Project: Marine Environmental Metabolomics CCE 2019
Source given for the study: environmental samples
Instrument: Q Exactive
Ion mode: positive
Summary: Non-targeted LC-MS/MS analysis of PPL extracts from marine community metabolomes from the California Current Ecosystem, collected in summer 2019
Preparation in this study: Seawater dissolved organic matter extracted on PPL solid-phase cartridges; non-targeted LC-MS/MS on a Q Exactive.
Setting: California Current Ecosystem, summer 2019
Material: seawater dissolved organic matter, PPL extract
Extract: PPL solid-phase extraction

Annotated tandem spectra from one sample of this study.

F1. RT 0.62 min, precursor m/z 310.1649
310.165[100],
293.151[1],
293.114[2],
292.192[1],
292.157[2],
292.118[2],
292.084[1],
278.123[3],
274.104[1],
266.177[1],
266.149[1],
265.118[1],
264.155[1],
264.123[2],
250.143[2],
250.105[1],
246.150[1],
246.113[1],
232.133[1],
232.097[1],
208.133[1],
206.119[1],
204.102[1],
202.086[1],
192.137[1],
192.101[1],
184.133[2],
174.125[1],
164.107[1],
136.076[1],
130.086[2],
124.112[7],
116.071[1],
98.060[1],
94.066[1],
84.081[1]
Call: Composition C16H24NO5+; not identified further. Another ion of the same compound would help confirm this. (p = 0.96).
Peaks: 310.165: C16H24NO5+ (precursor); 246.150: C15H20NO2+; 246.113: C14H16NO3+; 232.133: C14H18NO2+; 232.097: C13H14NO3+; 208.133: C12H18NO2+; 206.119: C12H16NO2+; 204.102: C12H14NO2+; 184.133: C10H18NO2+; 164.107: C10H14NO+; 136.076: C8H10NO+; 130.086: C6H12NO2+; 124.112: C8H14N+; 116.071: C5H10NO2+; 98.060: C5H8NO+; 94.066: C6H8N+; 84.081: C5H10N+

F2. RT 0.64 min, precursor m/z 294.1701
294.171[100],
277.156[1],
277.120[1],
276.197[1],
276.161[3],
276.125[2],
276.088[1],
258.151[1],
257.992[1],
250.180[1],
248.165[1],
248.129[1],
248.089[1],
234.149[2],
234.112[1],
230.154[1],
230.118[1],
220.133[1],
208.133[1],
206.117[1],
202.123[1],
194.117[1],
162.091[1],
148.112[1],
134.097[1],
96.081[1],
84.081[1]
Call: Composition C16H24NO4+; not identified further. (p = 1.00).
Peaks: 294.171: C16H24NO4+ (precursor); 276.161: C16H22NO3+; 258.151: C16H20NO2+; 250.180: C15H24NO2+; 248.165: C15H22NO2+; 248.129: C14H18NO3+; 234.149: C14H20NO2+; 230.154: C15H20NO+; 230.118: C14H16NO2+; 208.133: C12H18NO2+; 206.117: C12H16NO2+; 202.123: C13H16NO+; 194.117: C11H16NO2+; 162.091: C10H12NO+; 148.112: C10H14N+; 134.097: C9H12N+; 96.081: C6H10N+; 84.081: C5H10N+

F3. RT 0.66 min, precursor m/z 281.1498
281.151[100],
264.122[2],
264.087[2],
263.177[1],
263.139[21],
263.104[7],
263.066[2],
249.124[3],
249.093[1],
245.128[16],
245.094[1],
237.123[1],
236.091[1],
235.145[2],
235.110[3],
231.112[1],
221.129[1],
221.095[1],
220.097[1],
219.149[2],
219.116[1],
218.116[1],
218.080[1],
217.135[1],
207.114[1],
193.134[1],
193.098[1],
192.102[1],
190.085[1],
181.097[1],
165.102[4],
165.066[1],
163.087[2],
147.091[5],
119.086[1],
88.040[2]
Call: Composition C14H21N2O4+; not identified further. (p = 0.99).
Peaks: 281.151: C14H21N2O4+ (precursor); 263.139: C14H19N2O3+; 249.124: C13H17N2O3+; 245.128: C14H17N2O2+; 237.123: C12H17N2O3+; 235.145: C13H19N2O2+; 221.129: C12H17N2O2+; 220.097: C12H14NO3+; 219.149: C13H19N2O+; 217.135: C13H17N2O+; 207.114: C11H15N2O2+; 193.134: C11H17N2O+; 193.098: C10H13N2O2+; 192.102: C11H14NO2+; 165.102: C9H13N2O+; 165.066: C8H9N2O2+; 163.087: C9H11N2O+; 147.091: C9H11N2+; 119.086: C9H11+; 88.040: C3H6NO2+
